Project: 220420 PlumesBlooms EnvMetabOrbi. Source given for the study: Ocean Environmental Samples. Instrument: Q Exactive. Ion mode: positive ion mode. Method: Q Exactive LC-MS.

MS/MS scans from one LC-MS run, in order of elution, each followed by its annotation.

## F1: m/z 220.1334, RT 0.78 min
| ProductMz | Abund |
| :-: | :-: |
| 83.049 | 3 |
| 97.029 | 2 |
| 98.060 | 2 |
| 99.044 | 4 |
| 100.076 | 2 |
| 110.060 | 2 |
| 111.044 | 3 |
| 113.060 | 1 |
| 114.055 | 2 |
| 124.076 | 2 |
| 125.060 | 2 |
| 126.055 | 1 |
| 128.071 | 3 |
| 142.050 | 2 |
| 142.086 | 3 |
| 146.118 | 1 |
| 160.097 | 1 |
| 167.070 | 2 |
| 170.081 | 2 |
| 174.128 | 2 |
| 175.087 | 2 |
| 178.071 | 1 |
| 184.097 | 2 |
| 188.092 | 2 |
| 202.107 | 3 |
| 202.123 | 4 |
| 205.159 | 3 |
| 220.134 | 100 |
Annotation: Ion formula C13H18NO2+; adduct and structure open. Confidence 0.97.
Fragment ions: 83.049 = C5H7O+; 97.029 = C5H5O2+; 98.060 = C5H8NO+; 99.044 = C5H7O2+; 100.076 = C5H10NO+; 110.060 = C6H8NO+; 111.044 = C6H7O2+; 113.060 = C6H9O2+; 114.055 = C5H8NO2+; 124.076 = C7H10NO+ loss of C6H8O; 125.060 = C7H9O2+ loss of C6H9N; 126.055 = C6H8NO2+ loss of C7H10; 128.071 = C6H10NO2+ loss of C7H8; 142.086 = C7H12NO2+ loss of C6H6; 174.128 = C12H16N+ loss of CH2O2; 202.123 = C13H16NO+ loss of H2O; 220.134 = C13H18NO2+ precursor

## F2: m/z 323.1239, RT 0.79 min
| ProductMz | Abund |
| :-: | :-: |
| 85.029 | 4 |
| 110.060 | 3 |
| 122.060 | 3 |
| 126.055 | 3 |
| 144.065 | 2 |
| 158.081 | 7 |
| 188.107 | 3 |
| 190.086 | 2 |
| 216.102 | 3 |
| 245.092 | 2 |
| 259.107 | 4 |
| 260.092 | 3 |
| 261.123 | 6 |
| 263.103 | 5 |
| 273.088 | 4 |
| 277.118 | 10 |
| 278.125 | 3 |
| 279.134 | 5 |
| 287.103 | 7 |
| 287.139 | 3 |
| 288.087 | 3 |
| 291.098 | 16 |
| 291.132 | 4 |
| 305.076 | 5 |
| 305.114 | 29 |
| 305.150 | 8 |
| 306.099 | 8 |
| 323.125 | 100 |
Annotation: Ion formula C15H19N2O6+; adduct and structure open. Confidence 0.99.
Fragment ions: 85.029 = C4H5O2+; 110.060 = C6H8NO+; 122.060 = C7H8NO+; 126.055 = C6H8NO2+; 144.065 = C6H10NO3+; 158.081 = C7H12NO3+; 188.107 = C12H14NO+; 190.086 = C11H12NO2+; 216.102 = C13H14NO2+; 245.092 = C13H13N2O3+ loss of C2H6O3; 259.107 = C14H15N2O3+ loss of CH2O2 + H2O; 260.092 = C14H14NO4+ loss of CH5NO2; 261.123 = C14H17N2O3+ loss of CH2O3; 263.103 = C13H15N2O4+ loss of C2H4O2; 273.088 = C14H13N2O4+ loss of CH6O2; 277.118 = C14H17N2O4+ loss of CH2O2; 279.134 = C14H19N2O4+ loss of CO2; 287.103 = C15H15N2O4+ loss of 2 H2O; 288.087 = C15H14NO5+ loss of H2O + NH3; 291.098 = C14H15N2O5+ loss of CH4O; 305.114 = C15H17N2O5+ loss of H2O; 323.125 = C15H19N2O6+ precursor

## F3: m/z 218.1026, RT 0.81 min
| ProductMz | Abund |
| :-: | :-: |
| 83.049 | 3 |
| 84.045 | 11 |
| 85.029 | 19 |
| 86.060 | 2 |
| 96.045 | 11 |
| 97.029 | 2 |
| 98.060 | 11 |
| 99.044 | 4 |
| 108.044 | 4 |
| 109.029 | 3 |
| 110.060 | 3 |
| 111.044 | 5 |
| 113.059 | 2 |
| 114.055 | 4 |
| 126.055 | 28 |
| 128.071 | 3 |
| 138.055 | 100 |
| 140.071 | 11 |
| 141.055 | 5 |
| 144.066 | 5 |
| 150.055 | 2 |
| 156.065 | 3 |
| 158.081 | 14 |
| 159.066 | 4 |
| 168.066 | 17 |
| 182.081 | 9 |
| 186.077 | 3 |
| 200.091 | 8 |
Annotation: Ion formula C9H16NO5+; adduct and structure open. Confidence 1.00.
Fragment ions: 84.045 = C4H6NO+; 85.029 = C4H5O2+; 96.045 = C5H6NO+; 98.060 = C5H8NO+; 99.044 = C5H7O2+; 111.044 = C6H7O2+; 126.055 = C6H8NO2+ loss of C3H8O3; 138.055 = C7H8NO2+ loss of C2H8O3; 140.071 = C7H10NO2+ loss of C2H6O3; 141.055 = C7H9O3+ loss of C2H7NO2; 144.066 = C6H10NO3+ loss of C3H6O2; 158.081 = C7H12NO3+ loss of C2H4O2; 168.066 = C8H10NO3+ loss of CH6O2; 182.081 = C9H12NO3+ loss of 2 H2O; 200.091 = C9H14NO4+ loss of H2O
